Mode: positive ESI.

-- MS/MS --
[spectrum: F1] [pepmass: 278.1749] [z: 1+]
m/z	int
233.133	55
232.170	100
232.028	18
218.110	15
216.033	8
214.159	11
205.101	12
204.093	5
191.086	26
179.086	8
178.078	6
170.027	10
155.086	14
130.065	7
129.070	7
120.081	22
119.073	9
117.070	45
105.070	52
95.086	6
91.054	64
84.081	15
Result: C16H24NO3+; most likely C16H23NO3 as [M+H]+. No structure assigned. Observed at 549 s.
Peak assignments: 84.081 C5H10N+; 91.054 C7H7+; 95.086 C7H11+; 105.070 C8H9+; 117.070 C9H9+; 120.081 C8H10N+; 129.070 C10H9+; 130.065 C9H8N+; 179.086 C14H11+ (loss of C2H13NO3); 214.159 C15H20N+ (loss of CH2O2 + H2O); 232.170 C15H22NO+ (loss of CH2O2)

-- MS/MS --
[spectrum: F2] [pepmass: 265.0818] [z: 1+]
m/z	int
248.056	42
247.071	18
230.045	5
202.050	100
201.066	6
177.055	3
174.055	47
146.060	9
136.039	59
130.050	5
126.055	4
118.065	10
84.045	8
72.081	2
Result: Ion formula C12H13N2O5+; adduct and structure open. Observed at 485 s.
Peak assignments: 84.045 C4H6NO+; 118.065 C8H8N+; 126.055 C6H8NO2+; 130.050 C5H8NO3+; 136.039 C7H6NO2+; 146.060 C9H8NO+; 174.055 C10H8NO2+ (loss of C2H5NO3); 201.066 C11H9N2O2+ (loss of CH2O2 + H2O); 202.050 C11H8NO3+ (loss of CH5NO2); 230.045 C12H8NO4+ (loss of H2O + NH3); 247.071 C12H11N2O4+ (loss of H2O); 248.056 C12H10NO5+ (loss of NH3)

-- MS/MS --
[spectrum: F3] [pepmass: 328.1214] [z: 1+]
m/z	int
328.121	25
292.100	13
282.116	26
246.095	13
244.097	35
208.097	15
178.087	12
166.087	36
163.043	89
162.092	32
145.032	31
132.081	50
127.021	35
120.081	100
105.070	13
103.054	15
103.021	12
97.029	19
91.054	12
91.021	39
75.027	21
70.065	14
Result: C15H22NO5S+; most likely C15H21NO5S as [M+H]+. No structure assigned. Likely class: Carboxylic acids and derivatives. Observed at 483 s.
Peak assignments: 70.065 C4H8N+; 75.027 C3H7S+; 91.021 C3H7OS+; 91.054 C7H7+; 97.029 C5H5O2+; 103.021 C4H7OS+; 103.054 C8H7+; 105.070 C8H9+; 120.081 C8H10N+; 127.021 C6H7OS+; 132.081 C9H10N+; 145.032 C6H9O2S+; 162.092 C10H12NO+; 163.043 C6H11O3S+; 166.087 C9H12NO2+; 178.087 C10H12NO2+; 208.097 C11H14NO3+; 244.097 C14H14NO3+ (loss of CH8O2S); 246.095 C14H16NOS+ (loss of CH6O4); 282.116 C14H20NO3S+ (loss of CH2O2); 292.100 C15H18NO3S+ (loss of 2 H2O); 328.121 precursor

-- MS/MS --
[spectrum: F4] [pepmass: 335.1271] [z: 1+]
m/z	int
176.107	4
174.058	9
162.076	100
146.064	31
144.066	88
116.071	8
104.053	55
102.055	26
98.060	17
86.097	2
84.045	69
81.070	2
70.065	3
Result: C13H23N2O6S+; most likely C13H22N2O6S as [M+H]+. No structure assigned. Observed at 506 s.
Possible structures for C13H22N2O6S [M+H]+ (probability): COC(=O)C(CCC(=O)O)NC(=O)C(CCSC)NC(C)=O (in silico): 0.20; something else: 0.80
Peak assignments: 84.045 C4H6NO+; 98.060 C5H8NO+; 102.055 C4H8NO2+; 104.053 C4H10NS+; 116.071 C5H10NO2+; 144.066 C6H10NO3+; 146.064 C6H12NOS+; 162.076 C6H12NO4+; 174.058 C7H12NO2S+

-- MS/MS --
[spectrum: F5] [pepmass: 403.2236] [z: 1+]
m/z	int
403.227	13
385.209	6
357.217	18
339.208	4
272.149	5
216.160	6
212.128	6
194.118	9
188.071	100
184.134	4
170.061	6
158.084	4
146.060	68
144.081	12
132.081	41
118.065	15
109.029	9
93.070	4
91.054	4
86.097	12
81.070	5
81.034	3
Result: C22H31N2O5+; most likely C22H30N2O5 as [M+H]+. No structure assigned. Likely class: Carboxylic acids and derivatives. Observed at 563 s.
Possible structures for C22H30N2O5 [M+H]+ (probability): O=C(O)CCCCCCCCCC(=O)NC(Cc1c[nH]c2ccccc12)C(=O)O (in silico): 0.11; COC(=O)CCCCCCCCC(=O)NC(Cc1c[nH]c2ccccc12)C(=O)O (in silico): 0.04; CCOC(=O)CCCCCCCC(=O)NC(Cc1c[nH]c2ccccc12)C(=O)O (in silico): 0.03; something else: 0.82
Peak assignments: 81.070 C6H9+; 86.097 C5H12N+; 109.029 C6H5O2+; 118.065 C8H8N+; 132.081 C9H10N+; 144.081 C10H10N+; 146.060 C9H8NO+; 170.061 C11H8NO+; 188.071 C11H10NO2+; 194.118 C11H16NO2+; 212.128 C11H18NO3+; 216.160 C11H22NO3+; 272.149 C13H22NO5+; 339.208 C21H27N2O2+ (loss of CH2O2 + H2O); 357.217 C21H29N2O3+ (loss of CH2O2); 403.227 precursor

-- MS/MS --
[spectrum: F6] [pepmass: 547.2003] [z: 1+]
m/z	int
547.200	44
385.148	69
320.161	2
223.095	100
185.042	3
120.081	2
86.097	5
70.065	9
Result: C22H36NaO14+; most likely C22H36O14 as [M+Na]+. No structure assigned. Observed at 488 s.
Peak assignments: 223.095 C10H16NaO4+; 385.148 C16H26NaO9+; 547.200 precursor

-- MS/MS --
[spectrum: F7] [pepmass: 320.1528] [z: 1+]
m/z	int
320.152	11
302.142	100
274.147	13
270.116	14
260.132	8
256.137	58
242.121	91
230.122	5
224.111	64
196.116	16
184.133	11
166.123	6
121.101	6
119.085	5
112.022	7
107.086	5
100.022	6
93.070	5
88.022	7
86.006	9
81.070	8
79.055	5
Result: C14H26NO5S+; most likely C14H25NO5S as [M+H]+. No structure assigned. Observed at 557 s.
Peak assignments: 79.055 C6H7+; 81.070 C6H9+; 86.006 C3H4NS+; 88.022 C3H6NS+; 93.070 C7H9+; 100.022 C4H6NS+; 107.086 C8H11+; 112.022 C5H6NS+; 119.085 C9H11+; 121.101 C9H13+; 166.123 C10H16NO+; 184.133 C10H18NO2+; 196.116 C11H18NS+; 224.111 C12H18NOS+ (loss of C2H8O4); 230.122 C11H20NO2S+ (loss of C3H6O3); 242.121 C12H20NO2S+ (loss of C2H6O3); 256.137 C13H22NO2S+ (loss of CH2O2 + H2O); 260.132 C12H22NO3S+ (loss of C2H4O2); 270.116 C13H20NO3S+ (loss of CH6O2); 274.147 C13H24NO3S+ (loss of CH2O2); 302.142 C14H24NO4S+ (loss of H2O); 320.152 precursor

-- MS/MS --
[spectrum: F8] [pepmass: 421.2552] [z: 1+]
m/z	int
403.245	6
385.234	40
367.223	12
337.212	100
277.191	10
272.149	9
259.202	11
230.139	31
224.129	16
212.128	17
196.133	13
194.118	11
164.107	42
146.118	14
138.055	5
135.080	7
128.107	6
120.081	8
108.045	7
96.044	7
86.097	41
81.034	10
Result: Ion formula probably C19H37N2O8+. Observed at 492 s.
Possible structures for C19H36N2O8 [M+H]+ (probability): COC(=O)C(CC(C)C)NC(=O)C(CC(C)C)NCC(=O)C(O)C(O)C(O)CO (in silico): 0.15; something else: 0.85
Peak assignments: 81.034 C5H5O+; 86.097 C5H12N+; 96.044 C5H6NO+; 108.045 C6H6NO+; 120.081 C8H10N+; 128.107 C7H14NO+; 135.080 C9H11O+; 138.055 C7H8NO2+; 146.118 C7H16NO2+; 164.107 C10H14NO+; 194.118 C11H16NO2+; 196.133 C11H18NO2+; 212.128 C11H18NO3+; 224.129 C12H18NO3+; 230.139 C11H20NO4+; 259.202 C13H27N2O3+; 272.149 C13H22NO5+; 277.191 C16H25N2O2+; 337.212 C18H29N2O4+ (loss of CH8O4); 367.223 C19H31N2O5+ (loss of 3 H2O); 385.234 C19H33N2O6+ (loss of 2 H2O); 403.245 C19H35N2O7+ (loss of H2O)

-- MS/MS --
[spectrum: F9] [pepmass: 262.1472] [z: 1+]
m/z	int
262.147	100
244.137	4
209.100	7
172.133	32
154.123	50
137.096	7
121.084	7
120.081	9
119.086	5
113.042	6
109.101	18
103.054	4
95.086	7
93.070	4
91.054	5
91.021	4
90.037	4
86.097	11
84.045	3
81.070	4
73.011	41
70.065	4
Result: Ion formula C12H24NO3S+; adduct and structure open. Observed at 482 s.
Peak assignments: 70.065 C4H8N+; 73.011 C3H5S+; 81.070 C6H9+; 84.045 C4H6NO+; 86.097 C5H12N+; 90.037 C3H8NS+; 91.021 C3H7OS+; 91.054 C7H7+; 93.070 C7H9+; 95.086 C7H11+; 103.054 C8H7+; 109.101 C8H13+; 113.042 C6H9S+; 119.086 C9H11+; 120.081 C8H10N+; 137.096 C9H13O+; 154.123 C9H16NO+; 172.133 C9H18NO2+ (loss of C3H6OS); 209.100 C12H17OS+ (loss of 2 H2O + NH3); 244.137 C12H22NO2S+ (loss of H2O); 262.147 precursor

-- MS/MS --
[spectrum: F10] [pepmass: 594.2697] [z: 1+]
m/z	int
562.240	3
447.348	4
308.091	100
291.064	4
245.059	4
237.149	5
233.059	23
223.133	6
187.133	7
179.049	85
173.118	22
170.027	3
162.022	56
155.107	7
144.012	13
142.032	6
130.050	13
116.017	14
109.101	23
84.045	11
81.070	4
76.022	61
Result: C25H44N3O11S+; most likely C25H43N3O11S as [M+H]+. No structure assigned. Observed at 559 s.
Peak assignments: 76.022 C2H6NS+; 84.045 C4H6NO+; 109.101 C8H13+; 116.017 C4H6NOS+; 130.050 C5H8NO3+; 142.032 C6H8NOS+; 144.012 C5H6NO2S+; 155.107 C9H15O2+; 162.022 C5H8NO3S+; 173.118 C9H17O3+; 187.133 C10H19O3+; 223.133 C13H19O3+; 237.149 C14H21O3+

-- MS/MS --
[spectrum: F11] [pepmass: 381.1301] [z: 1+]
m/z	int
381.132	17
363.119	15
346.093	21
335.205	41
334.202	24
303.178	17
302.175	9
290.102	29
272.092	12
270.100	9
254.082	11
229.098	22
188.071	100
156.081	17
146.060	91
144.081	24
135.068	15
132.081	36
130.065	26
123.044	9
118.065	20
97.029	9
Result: C17H21N2O8+; most likely C17H20N2O8 as [M+H]+. No structure assigned. Observed at 534 s.
Possible structures for C17H20N2O8 [M+H]+ (probability): O=C(O)C(Cc1c[nH]c2ccccc12)NC(=O)C1OC(O)C(O)C(O)C1O (in silico): 0.06; NC(Cc1cn(C2OC(C(=O)O)C(O)C(O)C2O)c2ccccc12)C(=O)O (in silico): 0.04; something else: 0.90
Peak assignments: 97.029 C5H5O2+; 118.065 C8H8N+; 123.044 C7H7O2+; 130.065 C9H8N+; 132.081 C9H10N+; 135.068 C8H9NO+•; 144.081 C10H10N+; 146.060 C9H8NO+; 156.081 C11H10N+; 188.071 C11H10NO2+; 229.098 C13H13N2O2+; 254.082 C15H12NO3+; 272.092 C15H14NO4+; 290.102 C15H16NO5+ (loss of C2H5NO3); 346.093 C17H16NO7+ (loss of H2O + NH3); 363.119 C17H19N2O7+ (loss of H2O); 381.132 precursor

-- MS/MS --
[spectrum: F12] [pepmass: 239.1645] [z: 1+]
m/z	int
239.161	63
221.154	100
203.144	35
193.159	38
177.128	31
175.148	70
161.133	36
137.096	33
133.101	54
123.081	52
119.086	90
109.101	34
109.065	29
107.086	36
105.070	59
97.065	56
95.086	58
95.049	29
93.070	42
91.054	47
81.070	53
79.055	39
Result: Level 3: related to the [M+H-H2O]+ ion of 5-hydroxyculmorin, CC1(C)C(O)CCC2(C)C3C(O)CC2(C)C(O)C31, with +O -CH2 (+1.9793 Da). 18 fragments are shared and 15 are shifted. Ion formula C14H23O3+. The formula is firmer than the structure. Observed at 562 s.
Peak assignments: 79.055 C6H7+; 81.070 C6H9+; 91.054 C7H7+; 93.070 C7H9+; 95.049 C6H7O+; 95.086 C7H11+; 97.065 C6H9O+; 105.070 C8H9+; 107.086 C8H11+; 109.065 C7H9O+; 109.101 C8H13+; 119.086 C9H11+; 123.081 C8H11O+; 133.101 C10H13+; 137.096 C9H13O+; 161.133 C12H17+ (loss of C2H6O3); 175.148 C13H19+ (loss of CH2O2 + H2O); 177.128 C12H17O+ (loss of C2H6O2); 193.159 C13H21O+ (loss of CH2O2); 203.144 C14H19O+ (loss of 2 H2O); 221.154 C14H21O2+ (loss of H2O)

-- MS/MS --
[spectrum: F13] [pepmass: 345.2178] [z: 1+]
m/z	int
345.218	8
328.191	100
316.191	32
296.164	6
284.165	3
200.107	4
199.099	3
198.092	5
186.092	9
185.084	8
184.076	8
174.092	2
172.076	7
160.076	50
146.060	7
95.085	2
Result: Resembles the [M+NH4]+ spectrum of Piperine (O=C(C=CC=Cc1ccc2c(c1)OCO2)N1CCCCC1, m/z 303.1703); the precursor differs by +C3H6. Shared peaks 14, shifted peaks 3. Ion C20H29N2O3+, neutral C20H25NO3. Observed at 511 s.
Peak assignments: 146.060 C9H8NO+; 160.076 C10H10NO+; 172.076 C11H10NO+; 174.092 C11H12NO+; 184.076 C12H10NO+; 186.092 C12H12NO+; 198.092 C13H12NO+; 200.107 C13H14NO+; 316.191 C19H26NO3+ (loss of CH3N); 328.191 C20H26NO3+ (loss of NH3); 345.218 precursor

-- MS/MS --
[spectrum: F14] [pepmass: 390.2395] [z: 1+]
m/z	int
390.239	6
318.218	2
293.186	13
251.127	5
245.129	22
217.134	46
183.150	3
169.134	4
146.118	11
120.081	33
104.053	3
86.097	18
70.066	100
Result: C21H32N3O4+; most likely C21H31N3O4 as [M+H]+. No structure assigned. Observed at 515 s.
Possible structures for C21H31N3O4 [M+H]+ (probability): COC(=O)C(CC(C)C)NC(=O)C(Cc1ccccc1)NC(=O)C1CCCN1 (in silico): 0.11; CCC(C)C(NC(=O)C(Cc1ccccc1)NC(=O)C1CCCN1)C(=O)OC (in silico): 0.06; something else: 0.83
Peak assignments: 70.066 C4H8N+; 86.097 C5H12N+; 120.081 C8H10N+; 146.118 C7H16NO2+; 169.134 C9H17N2O+; 217.134 C13H17N2O+; 245.129 C14H17N2O2+; 251.127 C14H19O4+; 293.186 C16H25N2O3+ (loss of C5H7NO); 390.239 precursor

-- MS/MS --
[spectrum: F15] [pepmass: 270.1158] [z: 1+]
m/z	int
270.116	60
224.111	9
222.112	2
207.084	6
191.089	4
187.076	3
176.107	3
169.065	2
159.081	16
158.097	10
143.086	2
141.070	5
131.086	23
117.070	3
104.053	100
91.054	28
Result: C13H20NO3S+; most likely C13H19NO3S as [M+H]+. No structure assigned. Observed at 504 s.
Peak assignments: 91.054 C7H7+; 104.053 C4H10NS+; 131.086 C10H11+; 141.070 C11H9+; 158.097 C11H12N+; 159.081 C11H11O+; 207.084 C12H15OS+ (loss of CH5NO2); 224.111 C12H18NOS+ (loss of CH2O2); 270.116 precursor

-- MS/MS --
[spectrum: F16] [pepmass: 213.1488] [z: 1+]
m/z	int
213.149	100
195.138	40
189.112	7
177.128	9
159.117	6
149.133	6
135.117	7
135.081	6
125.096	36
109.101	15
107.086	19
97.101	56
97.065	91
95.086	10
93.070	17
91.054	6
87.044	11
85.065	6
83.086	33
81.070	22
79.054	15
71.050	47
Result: Level 3: related to the [M+H-H2O]+ ion of Brassylic acid, O=C(O)CCCCCCCCCCCC(=O)O, with -CH2 (-14.0157 Da). (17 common, 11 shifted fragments) Ion formula C12H21O3+. The scaffold is a hypothesis. Observed at 549 s.
Peak assignments: 71.050 C4H7O+; 79.054 C6H7+; 81.070 C6H9+; 83.086 C6H11+; 85.065 C5H9O+; 87.044 C4H7O2+; 91.054 C7H7+; 93.070 C7H9+; 95.086 C7H11+; 97.065 C6H9O+; 97.101 C7H13+; 107.086 C8H11+; 109.101 C8H13+; 125.096 C8H13O+ (loss of C4H8O2); 135.117 C10H15+ (loss of C2H6O3); 149.133 C11H17+ (loss of CH2O2 + H2O); 159.117 C12H15+ (loss of 3 H2O); 177.128 C12H17O+ (loss of 2 H2O); 195.138 C12H19O2+ (loss of H2O); 213.149 precursor

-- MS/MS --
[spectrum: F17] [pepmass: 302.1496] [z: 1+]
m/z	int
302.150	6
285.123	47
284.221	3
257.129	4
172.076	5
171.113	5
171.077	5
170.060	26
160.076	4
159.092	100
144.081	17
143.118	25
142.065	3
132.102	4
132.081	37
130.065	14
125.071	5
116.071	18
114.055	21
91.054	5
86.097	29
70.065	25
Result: [M+H]+ of C16H19N3O3. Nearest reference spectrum trp-pro, NC(Cc1c[nH]c2ccccc12)C(=O)N1CCCC1C(=O)O; the fit is partial, so an isomer is as likely. Observed at 484 s.
Peak assignments: 132.081 C9H10N+; 144.081 C10H10N+; 159.092 C10H11N2+; 170.060 C11H8NO+; 257.129 C15H17N2O2+ (loss of CH3NO); 285.123 C16H17N2O3+ (loss of NH3); 302.150 precursor

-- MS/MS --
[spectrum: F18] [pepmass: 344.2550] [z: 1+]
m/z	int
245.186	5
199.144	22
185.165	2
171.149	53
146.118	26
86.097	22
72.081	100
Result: C17H34N3O4+; most likely C17H33N3O4 as [M+H]+. No structure assigned. Observed at 501 s.
Possible structures for C17H33N3O4 [M+H]+ (probability): CCC(C)C(NC(=O)C(NC(=O)C(N)C(C)C)C(C)C)C(=O)OC (in silico): 0.10; something else: 0.90
Peak assignments: 72.081 C4H10N+; 86.097 C5H12N+; 146.118 C7H16NO2+; 171.149 C9H19N2O+; 199.144 C10H19N2O2+; 245.186 C12H25N2O3+ (loss of C5H9NO)

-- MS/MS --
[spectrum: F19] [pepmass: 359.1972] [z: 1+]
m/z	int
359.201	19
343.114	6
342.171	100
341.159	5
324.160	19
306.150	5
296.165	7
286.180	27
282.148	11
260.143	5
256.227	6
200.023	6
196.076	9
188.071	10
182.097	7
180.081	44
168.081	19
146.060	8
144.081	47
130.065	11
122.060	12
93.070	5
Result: C20H27N2O4+; most likely C20H26N2O4 as [M+H]+. No structure assigned. Observed at 535 s.
Possible structures for C20H26N2O4 [M+H]+ (probability): O=C(O)CCCCCCCC1NC(C(=O)O)Cc2c1[nH]c1ccccc21 (in silico): 0.17; something else: 0.83
Peak assignments: 93.070 C7H9+; 122.060 C7H8NO+; 130.065 C9H8N+; 144.081 C10H10N+; 146.060 C9H8NO+; 168.081 C12H10N+; 180.081 C13H10N+; 182.097 C13H12N+; 188.071 C11H10NO2+; 196.076 C13H10NO+; 260.143 C19H18N+ (loss of CH9NO4); 282.148 C18H20NO2+ (loss of C2H7NO2); 286.180 C18H24NO2+ (loss of C2H3NO2); 296.165 C19H22NO2+ (loss of CH5NO2); 306.150 C20H20NO2+ (loss of 2 H2O + NH3); 324.160 C20H22NO3+ (loss of H2O + NH3); 342.171 C20H24NO4+ (loss of NH3); 359.201 precursor

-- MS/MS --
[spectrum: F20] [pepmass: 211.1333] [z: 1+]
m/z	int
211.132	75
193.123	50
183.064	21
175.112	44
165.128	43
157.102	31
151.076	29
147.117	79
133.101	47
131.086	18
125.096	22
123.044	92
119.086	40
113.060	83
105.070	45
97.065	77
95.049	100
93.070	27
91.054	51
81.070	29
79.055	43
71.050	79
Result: No annotation. Observed at 520 s.

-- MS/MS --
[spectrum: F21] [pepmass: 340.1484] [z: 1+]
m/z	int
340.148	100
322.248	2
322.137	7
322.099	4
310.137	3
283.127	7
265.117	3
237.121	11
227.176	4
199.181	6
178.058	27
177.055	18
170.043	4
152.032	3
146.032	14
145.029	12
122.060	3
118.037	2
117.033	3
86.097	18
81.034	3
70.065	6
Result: C13H23N3NaO6+; most likely C13H23N3O6 as [M+Na]+. No structure assigned. Observed at 500 s.
Peak assignments: 70.065 C4H8N+; 81.034 C5H5O+; 86.097 C5H12N+; 117.033 C8H5O+; 118.037 C4H5N3Na+; 122.060 C7H8NO+; 145.029 C9H5O2+; 146.032 C5H5N3NaO+; 152.032 C5H7NNaO3+; 170.043 C5H9NNaO4+; 177.055 C10H9O3+; 178.058 C6H9N3NaO2+; 199.181 C11H23N2O+; 227.176 C12H23N2O2+; 237.121 C10H18N2NaO3+; 265.117 C11H18N2NaO4+ (loss of C2H5NO2); 283.127 C11H20N2NaO5+ (loss of C2H3NO); 310.137 C12H21N3NaO5+ (loss of CH2O); 322.137 C13H21N3NaO5+ (loss of H2O); 340.148 precursor

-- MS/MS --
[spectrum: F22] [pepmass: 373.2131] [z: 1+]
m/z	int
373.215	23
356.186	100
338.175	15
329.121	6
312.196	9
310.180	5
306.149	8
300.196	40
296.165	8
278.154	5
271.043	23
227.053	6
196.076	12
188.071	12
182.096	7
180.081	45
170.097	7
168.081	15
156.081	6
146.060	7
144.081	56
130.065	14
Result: C21H29N2O4+; most likely C21H28N2O4 as [M+H]+. No structure assigned. Observed at 559 s.
Possible structures for C21H28N2O4 [M+H]+ (probability): COC(=O)CCCCCCCC1NC(C(=O)O)Cc2c1[nH]c1ccccc21 (in silico): 0.20; something else: 0.80
Peak assignments: 130.065 C9H8N+; 144.081 C10H10N+; 146.060 C9H8NO+; 156.081 C11H10N+; 168.081 C12H10N+; 170.097 C12H12N+; 180.081 C13H10N+; 182.096 C13H12N+; 188.071 C11H10NO2+; 196.076 C13H10NO+; 278.154 C19H20NO+ (loss of C2H9NO3); 296.165 C19H22NO2+ (loss of C2H7NO2); 300.196 C19H26NO2+ (loss of C2H3NO2); 306.149 C20H20NO2+ (loss of CH9NO2); 310.180 C20H24NO2+ (loss of CH5NO2); 312.196 C20H26NO2+ (loss of CH3NO2); 338.175 C21H24NO3+ (loss of H2O + NH3); 356.186 C21H26NO4+ (loss of NH3); 373.215 precursor

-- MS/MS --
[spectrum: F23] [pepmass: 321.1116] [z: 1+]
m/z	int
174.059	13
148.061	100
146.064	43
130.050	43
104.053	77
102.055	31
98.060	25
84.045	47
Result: C12H21N2O6S+; most likely C12H20N2O6S as [M+H]+. No structure assigned. Observed at 511 s.
Possible structures for C12H20N2O6S [M+H]+ (probability): CSCCC(NC(C)=O)C(=O)NC(CCC(=O)O)C(=O)O (in silico): 0.23; something else: 0.77
Peak assignments: 84.045 C4H6NO+; 98.060 C5H8NO+; 102.055 C4H8NO2+; 104.053 C4H10NS+; 130.050 C5H8NO3+; 146.064 C6H12NOS+; 148.061 C5H10NO4+; 174.059 C7H12NO2S+

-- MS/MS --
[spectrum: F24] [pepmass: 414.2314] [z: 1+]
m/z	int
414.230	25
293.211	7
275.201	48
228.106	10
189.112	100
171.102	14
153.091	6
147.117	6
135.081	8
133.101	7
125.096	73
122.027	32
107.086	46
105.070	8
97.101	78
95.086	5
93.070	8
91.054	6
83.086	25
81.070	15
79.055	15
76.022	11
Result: C21H36NO5S+; most likely C21H35NO5S as [M+H]+. No structure assigned. Observed at 564 s.
Possible structures for C21H35NO5S [M+H]+ (probability): CCC=CCC=CC(CC(=O)CCCCCCCC(=O)O)SCC(N)C(=O)O (in silico): 0.17; something else: 0.83
Peak assignments: 76.022 C2H6NS+; 79.055 C6H7+; 81.070 C6H9+; 83.086 C6H11+; 91.054 C7H7+; 93.070 C7H9+; 95.086 C7H11+; 97.101 C7H13+; 105.070 C8H9+; 107.086 C8H11+; 122.027 C3H8NO2S+; 125.096 C8H13O+; 133.101 C10H13+; 135.081 C9H11O+; 147.117 C11H15+; 153.091 C9H13O2+; 171.102 C9H15O3+; 189.112 C9H17O4+; 228.106 C11H18NO2S+; 275.201 C18H27O2+; 293.211 C18H29O3+; 414.230 precursor

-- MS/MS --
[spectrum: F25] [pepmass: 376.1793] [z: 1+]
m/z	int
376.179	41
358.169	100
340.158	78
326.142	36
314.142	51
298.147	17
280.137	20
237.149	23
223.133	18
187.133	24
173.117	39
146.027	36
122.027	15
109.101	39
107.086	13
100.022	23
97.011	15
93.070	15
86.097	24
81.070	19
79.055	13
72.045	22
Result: C17H30NO6S+; most likely C17H29NO6S as [M+H]+. No structure assigned. Observed at 544 s.
Peak assignments: 72.045 C3H6NO+; 79.055 C6H7+; 81.070 C6H9+; 86.097 C5H12N+; 93.070 C7H9+; 97.011 C5H5S+; 100.022 C4H6NS+; 107.086 C8H11+; 109.101 C8H13+; 122.027 C3H8NO2S+; 146.027 C5H8NO2S+; 173.117 C9H17O3+; 187.133 C10H19O3+; 223.133 C13H19O3+; 237.149 C14H21O3+; 280.137 C15H22NO2S+ (loss of C2H8O4); 298.147 C15H24NO3S+ (loss of C2H6O3); 314.142 C15H24NO4S+ (loss of C2H6O2); 326.142 C16H24NO4S+ (loss of CH6O2); 340.158 C17H26NO4S+ (loss of 2 H2O); 358.169 C17H28NO5S+ (loss of H2O); 376.179 precursor

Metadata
Sample origin: Solanum lycopersicum
Instrument: Q Exactive
Extract: methanol-water (1:1)
Material: Placenta
Method: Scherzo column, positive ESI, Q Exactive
Dataset: Tomato Endophyte Positive Mode
